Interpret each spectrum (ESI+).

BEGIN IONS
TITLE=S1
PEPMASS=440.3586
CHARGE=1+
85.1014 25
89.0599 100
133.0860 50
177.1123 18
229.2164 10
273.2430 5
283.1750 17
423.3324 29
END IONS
C22H50NO7+; most likely C22H46O7 as [M+NH4]+. No structure assigned. Class: Organooxygen compounds. Estimated probability 0.99. Observed at 10.3 min.
Annotated peaks: 85.1014 = C6H13+ | 89.0599 = C4H9O2+ | 133.0860 = C6H13O3+ | 177.1123 = C8H17O4+ | 229.2164 = C14H29O2+ | 283.1750 = C12H27O7+ | 423.3324 = C22H47O7+
Ranked candidates for C22H46O7 [M+NH4]+: CCCCCCCCCCOCCOCCOCCOCCOCCOCCO: 0.45 | CC(C)CCCCCCCOCCOCCOCCOCCOCCOCCO: 0.06 | none of these: 0.49

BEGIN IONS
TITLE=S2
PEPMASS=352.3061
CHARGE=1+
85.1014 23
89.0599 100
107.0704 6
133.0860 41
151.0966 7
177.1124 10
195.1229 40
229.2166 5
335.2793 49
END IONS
C18H42NO5+; most likely C18H38O5 as [M+NH4]+. No structure assigned. Class: Organooxygen compounds. Estimated probability 0.99. Observed at 10.3 min.
Annotated peaks: 85.1014 = C6H13+ | 107.0704 = C4H11O3+ | 151.0966 = C6H15O4+ | 195.1229 = C8H19O5+ | 335.2793 = C18H39O5+
Ranked candidates for C18H38O5 [M+NH4]+: 2-[2-[2-(2-decoxyethoxy)ethoxy]ethoxy]ethanol, CCCCCCCCCCOCCOCCOCCOCCO: 0.37 | 2-[2-[2-[2-(8-methylnonoxy)ethoxy]ethoxy]ethoxy]ethanol, CC(C)CCCCCCCOCCOCCOCCOCCO: 0.05 | none of these: 0.58

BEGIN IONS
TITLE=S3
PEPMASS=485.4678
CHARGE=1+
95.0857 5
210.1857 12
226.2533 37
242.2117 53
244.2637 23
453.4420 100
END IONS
Ion formula C29H61N2O3+; adduct and structure open. Estimated probability 0.91. Observed at 10.1 min.
Annotated peaks: 95.0857 = C7H11+ | 210.1857 = C13H24NO+ | 226.2533 = C15H32N+ | 242.2117 = C14H28NO2+ | 244.2637 = C15H34NO+ | 453.4420 = C28H57N2O2+

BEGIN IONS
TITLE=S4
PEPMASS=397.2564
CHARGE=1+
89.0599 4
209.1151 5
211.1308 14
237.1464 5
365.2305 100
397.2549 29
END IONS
C20H38NaO6+; most likely C20H38O6 as [M+Na]+. No structure assigned. Estimated probability 0.92. Observed at 10.3 min.
Annotated peaks: 89.0599 = C4H9O2+ | 209.1151 = C10H18NaO3+ | 211.1308 = C10H20NaO3+ | 237.1464 = C12H22NaO3+ | 365.2305 = C19H34NaO5+ | 397.2549 = C20H38NaO6+ (precursor)

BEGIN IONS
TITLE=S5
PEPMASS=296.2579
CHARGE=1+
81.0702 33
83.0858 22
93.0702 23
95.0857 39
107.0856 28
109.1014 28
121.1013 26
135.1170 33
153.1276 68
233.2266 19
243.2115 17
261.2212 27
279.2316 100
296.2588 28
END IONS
Ion formula C18H34NO2+; adduct and structure open. Estimated probability 1.00. Observed at 10.3 min.
Annotated peaks: 81.0702 = C6H9+ | 83.0858 = C6H11+ | 93.0702 = C7H9+ | 95.0857 = C7H11+ | 107.0856 = C8H11+ | 109.1014 = C8H13+ | 121.1013 = C9H13+ | 135.1170 = C10H15+ | 153.1276 = C10H17O+ | 233.2266 = C17H29+ | 243.2115 = C18H27+ | 261.2212 = C18H29O+ | 279.2316 = C18H31O2+ | 296.2588 = C18H34NO2+ (precursor)

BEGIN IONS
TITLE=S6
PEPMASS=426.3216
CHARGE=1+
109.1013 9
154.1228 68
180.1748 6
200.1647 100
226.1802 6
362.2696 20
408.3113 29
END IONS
C24H44NO5+; most likely C24H43NO5 as [M+H]+. No structure assigned. Estimated probability 0.90. Observed at 10.2 min.
Annotated peaks: 109.1013 = C8H13+ | 154.1228 = C9H16NO+ | 180.1748 = C12H22N+ | 200.1647 = C11H22NO2+ | 226.1802 = C13H24NO2+ | 362.2696 = C22H36NO3+ | 408.3113 = C24H42NO4+

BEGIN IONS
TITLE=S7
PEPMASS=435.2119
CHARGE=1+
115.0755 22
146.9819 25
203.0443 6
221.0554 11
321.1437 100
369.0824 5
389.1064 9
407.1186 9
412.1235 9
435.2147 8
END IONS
C18H37NaO8P+; most likely C18H37O8P as [M+Na]+. No structure assigned. Class: Organic phosphoric acids and derivatives. Estimated probability 0.96. Observed at 10.2 min.
Annotated peaks: 115.0755 = C6H11O2+ | 146.9819 = C2H5NaO4P+ | 203.0443 = C6H13NaO4P+ | 221.0554 = C6H15NaO5P+ | 321.1437 = C12H27NaO6P+ | 435.2147 = C18H37NaO8P+ (precursor)
Ranked candidates for C18H37O8P [M+Na]+: bis(2-butoxyethyl) 2-(4-oxobutoxy)ethyl phosphate, CCCCOCCOP(=O)(OCCOCCCC)OCCOCCCC=O: 0.11 | CCCCOCCOP(=O)(OCCOCCCC)OCCOC(=O)CCC (in silico): 0.08 | CCCCOCCOP(=O)(OCCOCCCC)OCCOC(=O)C(C)C (in silico): 0.03 | none of these: 0.78

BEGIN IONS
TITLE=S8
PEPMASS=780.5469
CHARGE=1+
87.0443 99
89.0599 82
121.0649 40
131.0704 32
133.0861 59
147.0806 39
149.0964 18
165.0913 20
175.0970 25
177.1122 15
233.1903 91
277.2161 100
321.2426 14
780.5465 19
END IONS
C40H78NO13+; most likely C40H74O13 as [M+NH4]+. No structure assigned. Estimated probability 0.91. Observed at 10.6 min.
Annotated peaks: 87.0443 = C4H7O2+ | 89.0599 = C4H9O2+ | 121.0649 = C8H9O+ | 131.0704 = C6H11O3+ | 133.0861 = C6H13O3+ | 147.0806 = C10H11O+ | 149.0964 = C10H13O+ | 165.0913 = C10H13O2+ | 175.0970 = C8H15O4+ | 177.1122 = C8H17O4+ | 233.1903 = C16H25O+ | 277.2161 = C18H29O2+ | 321.2426 = C20H33O3+ | 780.5465 = C40H78NO13+ (precursor)

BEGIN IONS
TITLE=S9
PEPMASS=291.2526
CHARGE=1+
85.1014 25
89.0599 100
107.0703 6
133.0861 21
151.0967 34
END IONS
C16H35O4+; most likely C16H34O4 as [M+H]+. No structure assigned. Class: Organooxygen compounds. Estimated probability 1.00. Observed at 10.4 min.
Annotated peaks: 85.1014 = C6H13+ | 107.0703 = C4H11O3+ | 151.0967 = C6H15O4+
Ranked candidates for C16H34O4 [M+H]+: 2-[2-(2-decoxyethoxy)ethoxy]ethanol, CCCCCCCCCCOCCOCCOCCO: 0.30 | 2-[2-[2-(8-methylnonoxy)ethoxy]ethoxy]ethanol, CC(C)CCCCCCCOCCOCCOCCO: 0.16 | 2-[2-[2-(7-methylnonoxy)ethoxy]ethoxy]ethanol, CCC(C)CCCCCCOCCOCCOCCO: 0.06 | 2-[2-[2-(3-methylnonoxy)ethoxy]ethoxy]ethanol, CCCCCCC(C)CCOCCOCCOCCO: 0.06 | none of these: 0.42

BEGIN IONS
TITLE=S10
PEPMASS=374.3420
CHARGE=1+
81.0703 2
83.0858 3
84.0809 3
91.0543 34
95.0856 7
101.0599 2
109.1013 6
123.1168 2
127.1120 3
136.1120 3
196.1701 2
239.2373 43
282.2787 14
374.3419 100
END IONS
C25H44NO+; most likely C25H44NO as [M]+. No structure assigned. Class: Benzene and substituted derivatives. Estimated probability 0.87. Observed at 10.1 min.
Annotated peaks: 81.0703 = C6H9+ | 83.0858 = C6H11+ | 84.0809 = C5H10N+ | 91.0543 = C7H7+ | 95.0856 = C7H11+ | 109.1013 = C8H13+ | 123.1168 = C9H15+ | 127.1120 = C8H15O+ | 136.1120 = C9H14N+ | 196.1701 = C12H22NO+ | 239.2373 = C16H31O+ | 282.2787 = C18H36NO+ | 374.3419 = C25H44NO+ (precursor)
Ranked candidates for C25H44NO [M]+: CCCCCCCCCCCC(=O)CCCC[N+](C)(C)Cc1ccccc1 (in silico): 0.15 | CCCCCCCCCCCCC(=O)CCC[N+](C)(C)Cc1ccccc1 (in silico): 0.06 | none of these: 0.79

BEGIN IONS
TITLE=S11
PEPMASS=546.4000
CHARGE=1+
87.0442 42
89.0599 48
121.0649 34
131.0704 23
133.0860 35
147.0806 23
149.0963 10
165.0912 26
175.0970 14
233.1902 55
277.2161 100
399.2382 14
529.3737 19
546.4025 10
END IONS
C29H56NO8+; most likely C29H52O8 as [M+NH4]+. No structure assigned. Estimated probability 0.99. Observed at 10.5 min.
Annotated peaks: 87.0442 = C4H7O2+ | 121.0649 = C8H9O+ | 131.0704 = C6H11O3+ | 147.0806 = C10H11O+ | 149.0963 = C10H13O+ | 165.0912 = C10H13O2+ | 175.0970 = C8H15O4+ | 233.1902 = C16H25O+ | 277.2161 = C18H29O2+ | 529.3737 = C29H53O8+ | 546.4025 = C29H56NO8+ (precursor)

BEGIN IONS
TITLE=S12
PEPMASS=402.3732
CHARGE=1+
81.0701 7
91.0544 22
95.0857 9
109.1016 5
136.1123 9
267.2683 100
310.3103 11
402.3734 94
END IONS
Ion formula C27H48NO+; adduct and structure open. Class: Benzene and substituted derivatives. Estimated probability 1.00. Observed at 10.5 min.
Annotated peaks: 81.0701 = C6H9+ | 91.0544 = C7H7+ | 95.0857 = C7H11+ | 109.1016 = C8H13+ | 136.1123 = C9H14N+ | 267.2683 = C18H35O+ | 310.3103 = C20H40NO+ | 402.3734 = C27H48NO+ (precursor)
Ranked candidates for C27H48NO [M]+: CCCCCCCCCCCCCCC(=O)CCC[N+](C)(C)Cc1ccccc1 (in silico): 0.09 | CCCCCCCCCCCCCC(=O)CCCC[N+](C)(C)Cc1ccccc1 (in silico): 0.04 | none of these: 0.87

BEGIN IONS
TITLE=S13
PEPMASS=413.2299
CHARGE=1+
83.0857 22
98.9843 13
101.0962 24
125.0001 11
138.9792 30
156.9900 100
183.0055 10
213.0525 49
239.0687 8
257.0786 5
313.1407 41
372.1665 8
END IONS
C18H38O8P+; most likely C18H37O8P as [M+H]+. No structure assigned. Estimated probability 0.95. Observed at 10.4 min.
Annotated peaks: 83.0857 = C6H11+ | 98.9843 = H4O4P+ | 101.0962 = C6H13O+ | 125.0001 = C2H6O4P+ | 138.9792 = C2H4O5P+ | 156.9900 = C2H6O6P+ | 183.0055 = C4H8O6P+ | 213.0525 = C6H14O6P+ | 239.0687 = C8H16O6P+ | 257.0786 = C8H18O7P+ | 313.1407 = C12H26O7P+
Ranked candidates for C18H37O8P [M+H]+: CCCCOCCOP(=O)(OCCOCCCC)OCC(=O)OCCCC (in silico): 0.17 | none of these: 0.83

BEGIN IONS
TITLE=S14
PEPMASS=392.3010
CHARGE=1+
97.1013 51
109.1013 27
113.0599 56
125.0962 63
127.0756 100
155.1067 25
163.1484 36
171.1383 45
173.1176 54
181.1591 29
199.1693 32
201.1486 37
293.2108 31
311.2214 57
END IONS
C20H42NO6+; most likely C20H38O6 as [M+NH4]+. No structure assigned. Estimated probability 0.95. Observed at 10.3 min.
Annotated peaks: 97.1013 = C7H13+ | 109.1013 = C8H13+ | 113.0599 = C6H9O2+ | 125.0962 = C8H13O+ | 127.0756 = C7H11O2+ | 155.1067 = C9H15O2+ | 163.1484 = C12H19+ | 171.1383 = C10H19O2+ | 173.1176 = C9H17O3+ | 181.1591 = C12H21O+ | 199.1693 = C12H23O2+ | 201.1486 = C11H21O3+ | 293.2108 = C18H29O3+ | 311.2214 = C18H31O4+

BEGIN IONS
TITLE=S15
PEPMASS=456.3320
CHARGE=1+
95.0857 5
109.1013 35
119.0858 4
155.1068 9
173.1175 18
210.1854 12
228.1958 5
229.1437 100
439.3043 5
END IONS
Ion formula C25H46NO6+; adduct and structure open. Class: Glycerolipids. Estimated probability 0.99. Observed at 10.5 min.
Annotated peaks: 95.0857 = C7H11+ | 109.1013 = C8H13+ | 119.0858 = C9H11+ | 155.1068 = C9H15O2+ | 173.1175 = C9H17O3+ | 210.1854 = C13H24NO+ | 228.1958 = C13H26NO2+ | 229.1437 = C12H21O4+ | 439.3043 = C25H43O6+

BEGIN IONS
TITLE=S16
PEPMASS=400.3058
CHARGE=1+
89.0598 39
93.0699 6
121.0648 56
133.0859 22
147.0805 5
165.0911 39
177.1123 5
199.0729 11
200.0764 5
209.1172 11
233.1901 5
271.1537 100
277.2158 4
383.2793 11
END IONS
Ion formula C22H42NO5+; adduct and structure open. Estimated probability 1.00. Observed at 10.4 min.
Annotated peaks: 93.0699 = C7H9+ | 121.0648 = C8H9O+ | 147.0805 = C10H11O+ | 165.0911 = C10H13O2+ | 209.1172 = C12H17O3+ | 271.1537 = C14H23O5+ | 383.2793 = C22H39O5+

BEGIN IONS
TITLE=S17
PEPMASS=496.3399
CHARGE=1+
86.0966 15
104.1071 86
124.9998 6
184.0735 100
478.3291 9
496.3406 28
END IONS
Lipid: LPC 16:0 (C24H50NO7P, [M+H]+). Observed at 10.2 min.
Annotated peaks: 86.0966 = C5H12N+ | 104.1071 = C5H14NO+ | 124.9998 = C2H6O4P+ | 184.0735 = C5H15NO4P+ | 478.3291 = C24H49NO6P+ | 496.3406 = C24H51NO7P+ (precursor)

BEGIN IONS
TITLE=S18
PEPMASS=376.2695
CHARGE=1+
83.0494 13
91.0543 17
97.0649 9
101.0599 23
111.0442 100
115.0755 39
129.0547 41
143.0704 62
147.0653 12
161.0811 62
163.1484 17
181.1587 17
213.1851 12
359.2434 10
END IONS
C19H38NO6+; most likely C19H34O6 as [M+NH4]+. No structure assigned. Class: Fatty Acyls. Estimated probability 1.00. Observed at 10.2 min.
Annotated peaks: 83.0494 = C5H7O+ | 91.0543 = C7H7+ | 97.0649 = C6H9O+ | 101.0599 = C5H9O2+ | 111.0442 = C6H7O2+ | 115.0755 = C6H11O2+ | 129.0547 = C6H9O3+ | 143.0704 = C7H11O3+ | 147.0653 = C6H11O4+ | 161.0811 = C7H13O4+ | 163.1484 = C12H19+ | 181.1587 = C12H21O+ | 213.1851 = C13H25O2+ | 359.2434 = C19H35O6+

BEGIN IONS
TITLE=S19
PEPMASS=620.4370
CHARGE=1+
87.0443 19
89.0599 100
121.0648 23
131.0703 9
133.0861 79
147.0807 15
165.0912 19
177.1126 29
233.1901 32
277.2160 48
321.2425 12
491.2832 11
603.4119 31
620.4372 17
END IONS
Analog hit: Nonoxynol-9 | CCCCCCCCCc1ccc(OCCOCCOCCOCCOCCOCCOCCOCCOCCO)cc1 | [M+NH4]+ | delta -14.0157 | -CH2. Ion C32H62NO10+, neutral C32H58O10. Most simply one CH2 fewer (demethylated form or lower homolog), position undetermined. The scaffold is a hypothesis. Observed at 10.4 min.
Annotated peaks: 87.0443 = C4H7O2+ | 89.0599 = C4H9O2+ | 121.0648 = C8H9O+ | 131.0703 = C6H11O3+ | 133.0861 = C6H13O3+ | 147.0807 = C10H11O+ | 165.0912 = C10H13O2+ | 177.1126 = C8H17O4+ | 233.1901 = C16H25O+ | 277.2160 = C18H29O2+ | 321.2425 = C20H33O3+ | 603.4119 = C32H59O10+ | 620.4372 = C32H62NO10+ (precursor)

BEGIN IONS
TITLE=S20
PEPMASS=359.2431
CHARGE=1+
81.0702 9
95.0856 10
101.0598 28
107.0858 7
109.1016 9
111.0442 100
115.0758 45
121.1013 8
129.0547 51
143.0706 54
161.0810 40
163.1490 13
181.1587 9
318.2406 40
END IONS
C19H35O6+; most likely C19H34O6 as [M+H]+. No structure assigned. Class: Fatty Acyls. Estimated probability 0.94. Observed at 10.2 min.
Annotated peaks: 81.0702 = C6H9+ | 95.0856 = C7H11+ | 101.0598 = C5H9O2+ | 107.0858 = C8H11+ | 109.1016 = C8H13+ | 111.0442 = C6H7O2+ | 115.0758 = C6H11O2+ | 121.1013 = C9H13+ | 129.0547 = C6H9O3+ | 143.0706 = C7H11O3+ | 161.0810 = C7H13O4+ | 163.1490 = C12H19+ | 181.1587 = C12H21O+

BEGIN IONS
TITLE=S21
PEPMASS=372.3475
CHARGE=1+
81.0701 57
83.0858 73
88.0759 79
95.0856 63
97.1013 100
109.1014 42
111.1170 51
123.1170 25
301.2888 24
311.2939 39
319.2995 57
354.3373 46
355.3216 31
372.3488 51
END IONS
Ion formula C22H46NO3+; adduct and structure open. Estimated probability 0.99. Observed at 10.5 min.
Annotated peaks: 81.0701 = C6H9+ | 83.0858 = C6H11+ | 95.0856 = C7H11+ | 97.1013 = C7H13+ | 109.1014 = C8H13+ | 111.1170 = C8H15+ | 123.1170 = C9H15+ | 301.2888 = C22H37+ | 311.2939 = C20H39O2+ | 319.2995 = C22H39O+ | 354.3373 = C22H44NO2+ | 355.3216 = C22H43O3+ | 372.3488 = C22H46NO3+ (precursor)

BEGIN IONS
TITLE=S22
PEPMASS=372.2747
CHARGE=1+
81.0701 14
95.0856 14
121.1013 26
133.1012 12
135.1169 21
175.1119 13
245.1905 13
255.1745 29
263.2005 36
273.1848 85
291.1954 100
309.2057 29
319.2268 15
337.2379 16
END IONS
Ion formula C20H38NO5+; adduct and structure open. Estimated probability 1.00. Observed at 10.2 min.
Annotated peaks: 81.0701 = C6H9+ | 95.0856 = C7H11+ | 121.1013 = C9H13+ | 133.1012 = C10H13+ | 135.1169 = C10H15+ | 175.1119 = C12H15O+ | 245.1905 = C17H25O+ | 255.1745 = C18H23O+ | 263.2005 = C17H27O2+ | 273.1848 = C18H25O2+ | 291.1954 = C18H27O3+ | 309.2057 = C18H29O4+ | 319.2268 = C20H31O3+ | 337.2379 = C20H33O4+

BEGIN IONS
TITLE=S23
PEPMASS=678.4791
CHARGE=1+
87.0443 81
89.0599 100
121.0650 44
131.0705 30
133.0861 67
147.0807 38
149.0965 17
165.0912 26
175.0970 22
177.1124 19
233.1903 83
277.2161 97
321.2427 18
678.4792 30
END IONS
C35H68NO11+; most likely C35H64O11 as [M+NH4]+. No structure assigned. Estimated probability 0.94. Observed at 10.5 min.
Annotated peaks: 87.0443 = C4H7O2+ | 89.0599 = C4H9O2+ | 121.0650 = C8H9O+ | 131.0705 = C6H11O3+ | 133.0861 = C6H13O3+ | 147.0807 = C10H11O+ | 149.0965 = C10H13O+ | 165.0912 = C10H13O2+ | 175.0970 = C8H15O4+ | 177.1124 = C8H17O4+ | 233.1903 = C16H25O+ | 277.2161 = C18H29O2+ | 321.2427 = C20H33O3+ | 678.4792 = C35H68NO11+ (precursor)
Ranked candidates for C35H64O11 [M+NH4]+: CCCCCCCCc1ccc(OCCOCCOCCOCCOCCOCCOCCOCCOCCOCCOC)cc1: 0.08 | CCCCCCCCCc1ccc(OCCOCCOCCOCCOCCOCCOCCOCCOCCOCCO)cc1: 0.06 | COCCOCCOCCOCCOCCOCCOCCOCCOCCOCCOc1ccc(C(C)(C)CC(C)(C)C)cc1 (in silico): 0.03 | none of these: 0.83

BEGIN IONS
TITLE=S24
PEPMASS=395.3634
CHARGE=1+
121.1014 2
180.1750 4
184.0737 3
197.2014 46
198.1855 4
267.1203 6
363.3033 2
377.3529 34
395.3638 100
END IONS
Ion formula probably C24H47N2O2+. Estimated probability 0.78. Observed at 10.0 min.
Annotated peaks: 121.1014 = C9H13+ | 180.1750 = C12H22N+ | 197.2014 = C12H25N2+ | 198.1855 = C12H24NO+ | 377.3529 = C24H45N2O+ | 395.3638 = C24H47N2O2+ (precursor)

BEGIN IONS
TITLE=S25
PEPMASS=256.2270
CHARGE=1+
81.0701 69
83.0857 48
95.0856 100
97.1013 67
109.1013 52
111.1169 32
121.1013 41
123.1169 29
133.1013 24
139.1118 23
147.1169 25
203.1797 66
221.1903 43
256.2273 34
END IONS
Ion formula C15H30NO2+; adduct and structure open. Estimated probability 0.99. Observed at 10.2 min.
Annotated peaks: 81.0701 = C6H9+ | 83.0857 = C6H11+ | 95.0856 = C7H11+ | 97.1013 = C7H13+ | 109.1013 = C8H13+ | 111.1169 = C8H15+ | 121.1013 = C9H13+ | 123.1169 = C9H15+ | 133.1013 = C10H13+ | 139.1118 = C9H15O+ | 203.1797 = C15H23+ | 221.1903 = C15H25O+ | 256.2273 = C15H30NO2+ (precursor)

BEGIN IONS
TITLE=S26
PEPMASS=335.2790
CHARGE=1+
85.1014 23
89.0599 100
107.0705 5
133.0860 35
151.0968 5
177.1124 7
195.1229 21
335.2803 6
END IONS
Ion formula C18H39O5+; adduct and structure open. Class: Organooxygen compounds. Estimated probability 1.00. Observed at 10.4 min.
Annotated peaks: 85.1014 = C6H13+ | 107.0705 = C4H11O3+ | 151.0968 = C6H15O4+ | 195.1229 = C8H19O5+ | 335.2803 = C18H39O5+ (precursor)

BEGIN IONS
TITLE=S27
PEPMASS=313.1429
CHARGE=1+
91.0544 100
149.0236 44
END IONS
Benzyl butyl phthalate, CCCCOC(=O)c1ccccc1C(=O)OCc1ccccc1 or a close isomer (C19H20O4, [M+H]+). Class: Benzene and substituted derivatives. Estimated probability 0.94. Observed at 10.5 min.
Annotated peaks: 91.0544 = C7H7+ | 149.0236 = C8H5O3+
Ranked candidates for C19H20O4 [M+H]+: Benzyl butyl phthalate, CCCCOC(=O)c1ccccc1C(=O)OCc1ccccc1: 0.94 | none of these: 0.06

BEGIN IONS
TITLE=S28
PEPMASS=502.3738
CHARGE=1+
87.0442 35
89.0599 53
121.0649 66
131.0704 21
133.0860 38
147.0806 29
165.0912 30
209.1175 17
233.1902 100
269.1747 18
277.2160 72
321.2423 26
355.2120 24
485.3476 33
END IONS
C27H52NO7+; most likely C27H48O7 as [M+NH4]+. No structure assigned. Class: Benzene and substituted derivatives. Estimated probability 0.99. Observed at 10.5 min.
Annotated peaks: 87.0442 = C4H7O2+ | 121.0649 = C8H9O+ | 131.0704 = C6H11O3+ | 147.0806 = C10H11O+ | 165.0912 = C10H13O2+ | 209.1175 = C12H17O3+ | 233.1902 = C16H25O+ | 269.1747 = C15H25O4+ | 485.3476 = C27H49O7+

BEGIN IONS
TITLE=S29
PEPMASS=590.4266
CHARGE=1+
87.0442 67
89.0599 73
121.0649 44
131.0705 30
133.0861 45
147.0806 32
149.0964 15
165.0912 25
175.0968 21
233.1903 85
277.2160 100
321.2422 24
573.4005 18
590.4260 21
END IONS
C31H60NO9+; most likely C31H56O9 as [M+NH4]+. No structure assigned. Estimated probability 0.99. Observed at 10.5 min.
Annotated peaks: 87.0442 = C4H7O2+ | 121.0649 = C8H9O+ | 131.0705 = C6H11O3+ | 147.0806 = C10H11O+ | 149.0964 = C10H13O+ | 165.0912 = C10H13O2+ | 175.0968 = C8H15O4+ | 233.1903 = C16H25O+ | 277.2160 = C18H29O2+ | 321.2422 = C20H33O3+ | 573.4005 = C31H57O9+ | 590.4260 = C31H60NO9+ (precursor)

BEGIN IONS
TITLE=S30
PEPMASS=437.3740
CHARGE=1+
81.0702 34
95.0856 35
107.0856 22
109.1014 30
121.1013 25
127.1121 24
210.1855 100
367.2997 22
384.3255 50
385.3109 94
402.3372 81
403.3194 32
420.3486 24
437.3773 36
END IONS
Ion formula C26H49N2O3+; adduct and structure open. Estimated probability 0.93. Observed at 10.3 min.
Annotated peaks: 81.0702 = C6H9+ | 95.0856 = C7H11+ | 107.0856 = C8H11+ | 109.1014 = C8H13+ | 121.1013 = C9H13+ | 127.1121 = C8H15O+ | 210.1855 = C13H24NO+ | 384.3255 = C26H42NO+ | 402.3372 = C26H44NO2+ | 420.3486 = C26H46NO3+ | 437.3773 = C26H49N2O3+ (precursor)

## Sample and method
MS platform: Q-Exactive
Method: Q-Exactive LC-MS/MS
Run type: blank
Title: DOM Scripps Pier - 02162016
Keywords: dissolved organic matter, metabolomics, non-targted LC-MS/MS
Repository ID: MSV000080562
